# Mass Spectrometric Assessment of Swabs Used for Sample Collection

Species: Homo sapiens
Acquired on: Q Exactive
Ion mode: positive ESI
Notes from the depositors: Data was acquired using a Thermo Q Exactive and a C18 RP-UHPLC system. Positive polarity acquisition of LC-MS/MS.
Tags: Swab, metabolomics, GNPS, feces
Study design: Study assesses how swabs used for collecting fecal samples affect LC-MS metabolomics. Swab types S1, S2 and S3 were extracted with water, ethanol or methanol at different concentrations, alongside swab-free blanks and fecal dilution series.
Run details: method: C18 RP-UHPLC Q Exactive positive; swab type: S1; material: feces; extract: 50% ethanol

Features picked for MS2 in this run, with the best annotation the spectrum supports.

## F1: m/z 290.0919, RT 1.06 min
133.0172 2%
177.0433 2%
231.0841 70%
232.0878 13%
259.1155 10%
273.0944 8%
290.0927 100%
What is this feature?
No annotation.

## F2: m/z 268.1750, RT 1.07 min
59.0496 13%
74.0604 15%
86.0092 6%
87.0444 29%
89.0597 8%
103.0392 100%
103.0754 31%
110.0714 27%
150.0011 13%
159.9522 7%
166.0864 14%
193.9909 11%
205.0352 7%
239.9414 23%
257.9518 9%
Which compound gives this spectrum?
C11H26NO6+; most likely C11H22O6 as [M+NH4]+. No structure assigned.
Peak formulas, by exact mass: 166.0864: C9H12NO2+; 103.0754: C5H11O2+; 103.0392: C4H7O3+; 89.0597: C4H9O2+; 87.0444: C4H7O2+; 59.0496: C3H7O+

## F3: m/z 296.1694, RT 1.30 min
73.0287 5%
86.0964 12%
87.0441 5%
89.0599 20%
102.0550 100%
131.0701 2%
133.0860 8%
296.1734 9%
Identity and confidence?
C12H26NO7+; most likely C12H25NO7 as [M+H]+. No structure assigned. Likely class: Carboxylic acids and derivatives.
Possible structures for C12H25NO7 [M+H]+ (probability): CNC(=O)OCCOCCOCCOCCOCCO 0.16; NCC(=O)OCCOCCOCCOCCOCCO (in silico) 0.14; NC(=O)COCCOCCOCCOCCOCCO 0.08; none of these 0.62
Peak formulas, by exact mass: 296.1734: C12H26NO7+ precursor; 102.0550: C4H8NO2+; 89.0599: C4H9O2+; 87.0441: C4H7O2+; 86.0964: C5H12N+; 73.0287: C3H5O2+

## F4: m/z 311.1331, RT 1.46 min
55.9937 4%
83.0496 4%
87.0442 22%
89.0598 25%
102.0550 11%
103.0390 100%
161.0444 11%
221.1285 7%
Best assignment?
C12H23O9+; most likely C12H22O9 as [M+H]+. No structure assigned. Likely class: Carboxylic acids and derivatives.
Peak formulas, by exact mass: 161.0444: C6H9O5+; 103.0390: C4H7O3+; 89.0598: C4H9O2+; 87.0442: C4H7O2+; 83.0496: C5H7O+

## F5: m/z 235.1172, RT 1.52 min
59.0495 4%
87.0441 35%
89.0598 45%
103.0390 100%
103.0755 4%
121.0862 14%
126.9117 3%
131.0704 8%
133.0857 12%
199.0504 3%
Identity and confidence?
C10H19O6+; most likely C10H18O6 as [M+H]+. No structure assigned.
Possible structures (probability): O=C1COCCOCCOCCOCCO1 as [M+H]+ (in silico) 0.12; O=C(CO)OCCOCCOCCOCCO as [M+H-H2O]+ 0.05; none of these 0.83
Peak formulas, by exact mass: 131.0704: C6H11O3+; 121.0862: C5H13O3+; 103.0390: C4H7O3+; 89.0598: C4H9O2+; 87.0441: C4H7O2+

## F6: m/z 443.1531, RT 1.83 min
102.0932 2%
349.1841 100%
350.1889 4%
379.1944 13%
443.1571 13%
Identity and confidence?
Unassigned.

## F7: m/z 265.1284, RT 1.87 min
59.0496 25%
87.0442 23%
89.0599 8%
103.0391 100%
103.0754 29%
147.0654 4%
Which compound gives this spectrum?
Composition C11H21O7+; not identified further.
Possible structures for C11H20O7 [M+H]+ (probability): 1,3,6,9,12,15-hexaoxacycloheptadecan-4-one, O=C1COCCOCCOCCOCCOCO1 0.06; 1,3,6,9,12,15-hexaoxacycloheptadecan-2-one, O=C1OCCOCCOCCOCCOCCO1 0.04; none of these 0.90
Peak formulas, by exact mass: 147.0654: C6H11O4+; 103.0754: C5H11O2+; 103.0391: C4H7O3+; 89.0599: C4H9O2+; 87.0442: C4H7O2+; 59.0496: C3H7O+

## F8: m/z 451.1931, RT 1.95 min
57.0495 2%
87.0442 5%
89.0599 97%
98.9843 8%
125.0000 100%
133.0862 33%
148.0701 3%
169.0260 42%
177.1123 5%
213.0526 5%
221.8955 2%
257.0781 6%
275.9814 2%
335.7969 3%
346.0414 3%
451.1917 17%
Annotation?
C16H36O12P+; most likely C16H35O12P as [M+H]+. No structure assigned. Likely class: Organic phosphoric acids and derivatives.
Possible structures for C16H35O12P [M+H]+ (probability): O=P(O)(O)OCCOCCOCCOCCOCCOCCOCCOCCO (in silico) 0.10; O=P(O)(OCCOCCOCCOCCO)OCCOCCOCCOCCO (in silico) 0.06; none of these 0.84
Peak formulas, by exact mass: 451.1917: C16H36O12P+ precursor; 257.0781: C8H18O7P+; 213.0526: C6H14O6P+; 169.0260: C4H10O5P+; 125.0000: C2H6O4P+; 98.9843: H4O4P+; 89.0599: C4H9O2+; 87.0442: C4H7O2+
